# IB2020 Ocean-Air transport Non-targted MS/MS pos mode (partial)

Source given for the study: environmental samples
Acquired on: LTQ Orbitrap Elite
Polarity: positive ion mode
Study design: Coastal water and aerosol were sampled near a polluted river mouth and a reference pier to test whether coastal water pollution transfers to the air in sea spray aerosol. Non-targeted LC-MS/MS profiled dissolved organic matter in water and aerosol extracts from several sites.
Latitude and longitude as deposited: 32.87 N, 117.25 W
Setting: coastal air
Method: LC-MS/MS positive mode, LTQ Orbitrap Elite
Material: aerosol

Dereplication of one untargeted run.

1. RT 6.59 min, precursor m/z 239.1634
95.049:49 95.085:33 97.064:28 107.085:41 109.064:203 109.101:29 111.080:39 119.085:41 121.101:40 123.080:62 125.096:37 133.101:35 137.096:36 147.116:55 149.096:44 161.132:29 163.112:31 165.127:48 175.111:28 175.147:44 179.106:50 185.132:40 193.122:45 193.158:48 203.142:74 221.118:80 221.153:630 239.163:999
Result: C14H23O3+; most likely C14H22O3 as [M+H]+. No structure assigned. Estimated probability 0.91.
Assigned peaks: 239.163: precursor | 221.153: C14H21O2+ | 203.142: C14H19O+ | 193.158: C13H21O+ | 193.122: C12H17O2+ | 185.132: C14H17+ | 179.106: C11H15O2+ | 175.147: C13H19+ | 175.111: C12H15O+ | 165.127: C11H17O+ | 163.112: C11H15O+ | 161.132: C12H17+ | 149.096: C10H13O+ | 147.116: C11H15+ | 137.096: C9H13O+ | 133.101: C10H13+ | 125.096: C8H13O+ | 123.080: C8H11O+ | 121.101: C9H13+ | 119.085: C9H11+ | 111.080: C7H11O+ | 109.101: C8H13+ | 109.064: C7H9O+ | 107.085: C8H11+ | 97.064: C6H9O+ | 95.085: C7H11+ | 95.049: C6H7O+

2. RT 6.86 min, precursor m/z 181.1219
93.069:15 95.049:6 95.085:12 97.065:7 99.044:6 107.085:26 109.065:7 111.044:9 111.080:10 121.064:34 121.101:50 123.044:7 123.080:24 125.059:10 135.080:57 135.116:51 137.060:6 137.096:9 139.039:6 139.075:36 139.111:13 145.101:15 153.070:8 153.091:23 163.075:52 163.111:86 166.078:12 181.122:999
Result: Composition C11H17O2+; not identified further. Estimated probability 1.00.
Assigned peaks: 181.122: precursor | 163.111: C11H15O+ | 153.091: C9H13O2+ | 145.101: C11H13+ | 139.111: C9H15O+ | 139.075: C8H11O2+ | 137.096: C9H13O+ | 137.060: C8H9O2+ | 135.116: C10H15+ | 135.080: C9H11O+ | 125.059: C7H9O2+ | 123.080: C8H11O+ | 123.044: C7H7O2+ | 121.101: C9H13+ | 121.064: C8H9O+ | 111.080: C7H11O+ | 111.044: C6H7O2+ | 109.065: C7H9O+ | 107.085: C8H11+ | 99.044: C5H7O2+ | 97.065: C6H9O+ | 95.085: C7H11+ | 95.049: C6H7O+ | 93.069: C7H9+

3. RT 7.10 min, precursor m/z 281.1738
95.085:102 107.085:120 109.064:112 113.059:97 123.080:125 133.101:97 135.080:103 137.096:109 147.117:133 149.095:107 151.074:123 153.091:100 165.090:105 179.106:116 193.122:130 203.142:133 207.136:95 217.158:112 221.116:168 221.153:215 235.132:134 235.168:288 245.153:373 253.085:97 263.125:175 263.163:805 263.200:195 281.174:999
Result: Composition C16H25O4+; not identified further. Estimated probability 1.00.
Assigned peaks: 281.174: precursor | 263.163: C16H23O3+ | 245.153: C16H21O2+ | 235.168: C15H23O2+ | 235.132: C14H19O3+ | 221.153: C14H21O2+ | 221.116: C13H17O3+ | 217.158: C15H21O+ | 203.142: C14H19O+ | 193.122: C12H17O2+ | 179.106: C11H15O2+ | 165.090: C10H13O2+ | 153.091: C9H13O2+ | 151.074: C9H11O2+ | 149.095: C10H13O+ | 147.117: C11H15+ | 137.096: C9H13O+ | 135.080: C9H11O+ | 133.101: C10H13+ | 123.080: C8H11O+ | 113.059: C6H9O2+ | 109.064: C7H9O+ | 107.085: C8H11+ | 95.085: C7H11+

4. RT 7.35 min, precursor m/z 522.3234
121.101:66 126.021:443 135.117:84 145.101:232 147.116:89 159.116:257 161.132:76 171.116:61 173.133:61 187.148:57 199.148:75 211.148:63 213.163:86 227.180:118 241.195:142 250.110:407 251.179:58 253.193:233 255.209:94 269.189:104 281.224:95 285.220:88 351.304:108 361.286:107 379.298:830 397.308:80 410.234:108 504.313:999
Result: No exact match. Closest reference: Taurocholic acid, CC(CCC(=O)NCCS(=O)(=O)O)C1CCC2C3C(O)CC4CC(O)CCC4(C)C3CC(O)C12C ([M+H-2H2O]+ 480.2778), shifted by +42.0470 (+C3H6). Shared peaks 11, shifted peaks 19. Ion formula C29H48NO5S+. The formula is firmer than the structure.
Assigned peaks: 504.313: C29H46NO4S+ | 410.234: C22H36NO4S+ | 379.298: C27H39O+ | 285.220: C20H29O+ | 269.189: C19H25O+ | 255.209: C19H27+ | 253.193: C19H25+ | 251.179: C19H23+ | 250.110: C10H20NO4S+ | 213.163: C16H21+ | 211.148: C16H19+ | 199.148: C15H19+ | 187.148: C14H19+ | 173.133: C13H17+ | 171.116: C13H15+ | 161.132: C12H17+ | 159.116: C12H15+ | 147.116: C11H15+ | 145.101: C11H13+ | 126.021: C2H8NO3S+ | 121.101: C9H13+

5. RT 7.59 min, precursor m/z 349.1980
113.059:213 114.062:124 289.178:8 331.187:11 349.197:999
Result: C18H30NaO5+; most likely C18H30O5 as [M+Na]+. No structure assigned. Estimated probability 0.91.
Assigned peaks: 349.197: precursor | 331.187: C18H28NaO4+ | 113.059: C6H9O2+

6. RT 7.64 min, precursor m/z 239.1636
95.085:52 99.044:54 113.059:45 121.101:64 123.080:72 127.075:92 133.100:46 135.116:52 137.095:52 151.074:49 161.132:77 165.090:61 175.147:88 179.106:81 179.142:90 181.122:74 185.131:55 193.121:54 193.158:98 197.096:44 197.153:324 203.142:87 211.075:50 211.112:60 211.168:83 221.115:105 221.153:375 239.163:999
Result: Composition C14H23O3+; not identified further. Estimated probability 1.00.
Assigned peaks: 239.163: precursor | 221.153: C14H21O2+ | 211.168: C13H23O2+ | 203.142: C14H19O+ | 197.153: C12H21O2+ | 193.158: C13H21O+ | 193.121: C12H17O2+ | 185.131: C14H17+ | 181.122: C11H17O2+ | 179.142: C12H19O+ | 179.106: C11H15O2+ | 175.147: C13H19+ | 165.090: C10H13O2+ | 161.132: C12H17+ | 151.074: C9H11O2+ | 137.095: C9H13O+ | 135.116: C10H15+ | 133.100: C10H13+ | 127.075: C7H11O2+ | 123.080: C8H11O+ | 121.101: C9H13+ | 113.059: C6H9O2+ | 99.044: C5H7O2+ | 95.085: C7H11+

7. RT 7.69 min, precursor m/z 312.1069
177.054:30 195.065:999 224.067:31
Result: Composition C14H18NO7+; not identified further. Estimated probability 0.99.
Assigned peaks: 195.065: C10H11O4+

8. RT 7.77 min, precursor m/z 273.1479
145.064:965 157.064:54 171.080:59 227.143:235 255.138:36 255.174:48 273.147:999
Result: Composition C17H21O3+; not identified further. Likely class: Prenol lipids. Estimated probability 1.00.
Assigned peaks: 273.147: precursor | 227.143: C16H19O+ | 171.080: C12H11O+ | 157.064: C11H9O+ | 145.064: C10H9O+

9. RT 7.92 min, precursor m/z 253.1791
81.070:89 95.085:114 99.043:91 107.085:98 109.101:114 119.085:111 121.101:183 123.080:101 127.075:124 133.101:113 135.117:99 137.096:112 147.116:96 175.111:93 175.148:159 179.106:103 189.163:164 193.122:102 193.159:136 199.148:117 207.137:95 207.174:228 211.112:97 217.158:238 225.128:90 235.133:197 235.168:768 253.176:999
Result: Tentative: 7-methylidene-10-oxo-4-propan-2-ylundec-5-enoic acid (C15H24O3, [M+H]+), C(=O)(O)CCC(C=CC(=C)CCC(C)=O)C(C)C, or a close isomer. Class: Lipids and lipid-like molecules > Fatty Acyls.
Assigned peaks: 253.176: precursor | 235.168: C15H23O2+ | 217.158: C15H21O+ | 199.148: C15H19+ | 193.159: C13H21O+ | 189.163: C14H21+ | 179.106: C11H15O2+ | 175.148: C13H19+ | 175.111: C12H15O+ | 147.116: C11H15+ | 137.096: C9H13O+ | 135.117: C10H15+ | 133.101: C10H13+ | 127.075: C7H11O2+ | 123.080: C8H11O+ | 121.101: C9H13+ | 119.085: C9H11+ | 109.101: C8H13+ | 107.085: C8H11+ | 99.043: C5H7O2+ | 95.085: C7H11+ | 81.070: C6H9+

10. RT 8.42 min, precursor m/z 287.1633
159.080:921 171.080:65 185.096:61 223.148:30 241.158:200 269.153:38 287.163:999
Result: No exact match. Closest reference: 1,4a-dimethyl-9-oxo-7-propan-2-yl-3,4,10,10a-tetrahydro-2H-phenanthrene-1-carboxylic acid, CC(C)c1ccc2c(c1)C(=O)CC1C(C)(C(=O)O)CCCC21C ([M+H]+ 315.1955), shifted by -28.0313 (-C2H4). 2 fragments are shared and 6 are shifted. Likely C18H22O3, observed as [M+H]+. The scaffold is a hypothesis.
Assigned peaks: 287.163: precursor | 241.158: C17H21O+ | 223.148: C17H19+ | 185.096: C13H13O+ | 171.080: C12H11O+ | 159.080: C11H11O+

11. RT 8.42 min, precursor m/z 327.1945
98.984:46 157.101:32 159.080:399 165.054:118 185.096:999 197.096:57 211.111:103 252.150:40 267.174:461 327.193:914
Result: Composition C21H27O3+; not identified further. Estimated probability 1.00.
Assigned peaks: 327.193: precursor | 267.174: C19H23O+ | 211.111: C15H15O+ | 197.096: C14H13O+ | 185.096: C13H13O+ | 165.054: C9H9O3+ | 159.080: C11H11O+

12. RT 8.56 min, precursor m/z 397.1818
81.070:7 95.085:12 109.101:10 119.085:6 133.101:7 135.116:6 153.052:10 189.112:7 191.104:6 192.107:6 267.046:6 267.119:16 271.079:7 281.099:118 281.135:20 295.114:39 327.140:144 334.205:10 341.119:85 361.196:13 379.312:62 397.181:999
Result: C18H30NaO8+; most likely C18H30O8 as [M+Na]+. No structure assigned. Likely class: Carboxylic acids and derivatives. Estimated probability 0.99.
Assigned peaks: 397.181: precursor | 341.119: C14H22NaO8+ | 327.140: C14H24NaO7+ | 295.114: C13H20NaO6+ | 281.135: C13H22NaO5+ | 281.099: C12H18NaO6+ | 271.079: C10H16NaO7+ | 267.119: C12H20NaO5+ | 267.046: C10H12NaO7+ | 191.104: C10H16NaO2+ | 189.112: C9H17O4+ | 153.052: C6H10NaO3+ | 133.101: C10H13+ | 119.085: C9H11+ | 109.101: C8H13+ | 95.085: C7H11+ | 81.070: C6H9+

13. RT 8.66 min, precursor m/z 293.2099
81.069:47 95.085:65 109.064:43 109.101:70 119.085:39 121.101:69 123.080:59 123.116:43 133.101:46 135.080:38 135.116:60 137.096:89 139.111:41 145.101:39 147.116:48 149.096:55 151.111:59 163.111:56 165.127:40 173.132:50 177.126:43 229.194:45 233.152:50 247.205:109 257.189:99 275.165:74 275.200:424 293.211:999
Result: Composition C18H29O3+; not identified further. Estimated probability 1.00.
Assigned peaks: 293.211: precursor | 275.200: C18H27O2+ | 257.189: C18H25O+ | 247.205: C17H27O+ | 233.152: C15H21O2+ | 229.194: C17H25+ | 177.126: C12H17O+ | 173.132: C13H17+ | 165.127: C11H17O+ | 163.111: C11H15O+ | 151.111: C10H15O+ | 149.096: C10H13O+ | 147.116: C11H15+ | 145.101: C11H13+ | 139.111: C9H15O+ | 137.096: C9H13O+ | 135.116: C10H15+ | 135.080: C9H11O+ | 133.101: C10H13+ | 123.116: C9H15+ | 123.080: C8H11O+ | 121.101: C9H13+ | 119.085: C9H11+ | 109.101: C8H13+ | 109.064: C7H9O+ | 95.085: C7H11+ | 81.069: C6H9+

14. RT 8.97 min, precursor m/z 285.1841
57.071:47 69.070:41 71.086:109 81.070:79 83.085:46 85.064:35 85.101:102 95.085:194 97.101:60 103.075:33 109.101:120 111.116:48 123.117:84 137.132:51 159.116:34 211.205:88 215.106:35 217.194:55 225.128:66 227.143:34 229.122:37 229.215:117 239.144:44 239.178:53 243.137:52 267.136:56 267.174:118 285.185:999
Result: Composition C19H25O2+; not identified further. Estimated probability 0.99.
Assigned peaks: 285.185: precursor | 267.174: C19H23O+ | 243.137: C16H19O2+ | 239.178: C18H23+ | 229.122: C15H17O2+ | 227.143: C16H19O+ | 215.106: C14H15O2+ | 159.116: C12H15+ | 137.132: C10H17+ | 123.117: C9H15+ | 111.116: C8H15+ | 109.101: C8H13+ | 103.075: C5H11O2+ | 97.101: C7H13+ | 95.085: C7H11+ | 85.101: C6H13+ | 85.064: C5H9O+ | 83.085: C6H11+ | 81.070: C6H9+ | 71.086: C5H11+ | 69.070: C5H9+

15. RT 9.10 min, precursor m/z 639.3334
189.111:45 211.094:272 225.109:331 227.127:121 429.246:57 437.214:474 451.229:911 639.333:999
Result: C31H52NaO12+; most likely C31H52O12 as [M+Na]+. No structure assigned. Likely class: Glycerolipids. Estimated probability 0.99.
Assigned peaks: 639.333: precursor | 451.229: C22H36NaO8+ | 437.214: C21H34NaO8+ | 429.246: C22H37O8+ | 227.127: C12H19O4+ | 225.109: C10H18NaO4+ | 211.094: C9H16NaO4+ | 189.111: C9H17O4+

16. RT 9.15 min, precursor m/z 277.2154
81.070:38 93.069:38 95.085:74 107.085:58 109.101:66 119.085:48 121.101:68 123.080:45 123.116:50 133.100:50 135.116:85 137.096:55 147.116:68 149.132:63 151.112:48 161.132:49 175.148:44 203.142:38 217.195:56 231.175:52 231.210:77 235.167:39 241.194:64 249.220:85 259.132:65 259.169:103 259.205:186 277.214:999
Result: Composition C18H29O2+; not identified further. Estimated probability 1.00.
Assigned peaks: 277.214: precursor | 259.205: C18H27O+ | 249.220: C17H29O+ | 241.194: C18H25+ | 231.210: C17H27+ | 217.195: C16H25+ | 203.142: C14H19O+ | 175.148: C13H19+ | 161.132: C12H17+ | 151.112: C10H15O+ | 149.132: C11H17+ | 147.116: C11H15+ | 137.096: C9H13O+ | 135.116: C10H15+ | 133.100: C10H13+ | 123.116: C9H15+ | 123.080: C8H11O+ | 121.101: C9H13+ | 119.085: C9H11+ | 109.101: C8H13+ | 107.085: C8H11+ | 95.085: C7H11+ | 93.069: C7H9+ | 81.070: C6H9+

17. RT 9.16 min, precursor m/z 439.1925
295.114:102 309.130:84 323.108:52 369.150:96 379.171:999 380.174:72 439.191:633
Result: C20H32NaO9+; most likely C20H32O9 as [M+Na]+. No structure assigned. Estimated probability 0.91.
Assigned peaks: 439.191: precursor | 379.171: C18H28NaO7+ | 369.150: C16H26NaO8+ | 323.108: C14H20NaO7+ | 309.130: C14H22NaO6+ | 295.114: C13H20NaO6+

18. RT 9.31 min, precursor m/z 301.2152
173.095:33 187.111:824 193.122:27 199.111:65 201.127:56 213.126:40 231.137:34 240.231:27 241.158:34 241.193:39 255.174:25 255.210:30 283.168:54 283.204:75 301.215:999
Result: Composition C20H29O2+; not identified further. Estimated probability 1.00.
Assigned peaks: 301.215: precursor | 241.193: C18H25+ | 241.158: C17H21O+ | 231.137: C15H19O2+ | 213.126: C15H17O+ | 201.127: C14H17O+ | 199.111: C14H15O+ | 187.111: C13H15O+

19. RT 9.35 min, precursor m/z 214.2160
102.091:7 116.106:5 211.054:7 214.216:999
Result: C13H28NO+; most likely C13H27NO as [M+H]+. No structure assigned. Likely class: Fatty Acyls. Estimated probability 0.99.
Assigned peaks: 214.216: precursor | 116.106: C6H14NO+ | 102.091: C5H12NO+
Possible structures for C13H27NO [M+H]+ (probability): Tridecanamide, CCCCCCCCCCCCC(N)=O 0.13 | N-methyldodecanamide, CCCCCCCCCCCC(=O)NC 0.06 | something else 0.81

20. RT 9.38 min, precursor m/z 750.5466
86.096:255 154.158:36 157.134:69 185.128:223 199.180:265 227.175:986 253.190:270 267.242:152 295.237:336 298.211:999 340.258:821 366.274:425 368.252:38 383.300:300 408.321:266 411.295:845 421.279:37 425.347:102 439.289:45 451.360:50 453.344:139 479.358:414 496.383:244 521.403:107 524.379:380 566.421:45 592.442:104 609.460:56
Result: C39H72N7O7+; most likely C39H71N7O7 as [M+H]+. No structure assigned. Likely class: Carboxylic acids and derivatives. Estimated probability 0.97.
Assigned peaks: 566.421: C25H56N7O7+ | 524.379: C27H50N5O5+ | 496.383: C26H50N5O4+ | 479.358: C26H47N4O4+ | 451.360: C24H51O7+ | 425.347: C23H45N4O3+ | 411.295: C21H39N4O4+ | 408.321: C23H42N3O3+ | 383.300: C20H39N4O3+ | 366.274: C20H36N3O3+ | 340.258: C18H34N3O3+ | 298.211: C15H28N3O3+ | 295.237: C17H31N2O2+ | 267.242: C16H31N2O+ | 253.190: C14H25N2O2+ | 227.175: C12H23N2O2+ | 199.180: C11H23N2O+ | 185.128: C9H17N2O2+ | 157.134: C8H17N2O+ | 86.096: C5H12N+
Possible structures for C39H71N7O7 [M+H]+ (probability): CC(C)CC1NC(=O)C(C)NC(=O)C(CC(C)C)NC(=O)C(CC(C)C)NC(=O)C(CC(C)C)NC(=O)C(CC(C)C)NC(=O)C(CC(C)C)NC1=O (in silico) 0.13 | something else 0.87

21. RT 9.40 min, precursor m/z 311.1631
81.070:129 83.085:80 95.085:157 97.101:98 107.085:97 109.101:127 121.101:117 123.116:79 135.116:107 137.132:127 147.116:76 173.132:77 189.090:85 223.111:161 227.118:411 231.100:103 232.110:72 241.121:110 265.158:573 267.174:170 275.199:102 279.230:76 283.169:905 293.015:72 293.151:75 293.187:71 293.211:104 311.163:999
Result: Composition C20H23O3+; not identified further. Estimated probability 1.00.
Assigned peaks: 311.163: precursor | 283.169: C19H23O2+ | 267.174: C19H23O+ | 265.158: C19H21O+ | 241.121: C16H17O2+ | 223.111: C16H15O+ | 189.090: C12H13O2+ | 173.132: C13H17+ | 147.116: C11H15+ | 137.132: C10H17+ | 135.116: C10H15+ | 123.116: C9H15+ | 121.101: C9H13+ | 109.101: C8H13+ | 107.085: C8H11+ | 97.101: C7H13+ | 95.085: C7H11+ | 83.085: C6H11+ | 81.070: C6H9+

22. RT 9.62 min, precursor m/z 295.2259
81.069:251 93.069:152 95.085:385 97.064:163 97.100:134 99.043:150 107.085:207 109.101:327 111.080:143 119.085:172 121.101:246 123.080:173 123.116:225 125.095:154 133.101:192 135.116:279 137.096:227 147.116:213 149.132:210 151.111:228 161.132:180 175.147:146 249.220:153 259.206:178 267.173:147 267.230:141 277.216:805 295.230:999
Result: Level 3: C18H30O3 | [M+H]+ | FA 18:3;O or isomer. Compound class: fatty acid.
Assigned peaks: 277.216: C18H29O2+ | 249.220: C17H29O+ | 175.147: C13H19+ | 161.132: C12H17+ | 151.111: C10H15O+ | 149.132: C11H17+ | 147.116: C11H15+ | 137.096: C9H13O+ | 135.116: C10H15+ | 133.101: C10H13+ | 123.116: C9H15+ | 121.101: C9H13+ | 119.085: C9H11+ | 111.080: C7H11O+ | 109.101: C8H13+ | 107.085: C8H11+ | 97.100: C7H13+ | 97.064: C6H9O+ | 95.085: C7H11+ | 93.069: C7H9+ | 81.069: C6H9+
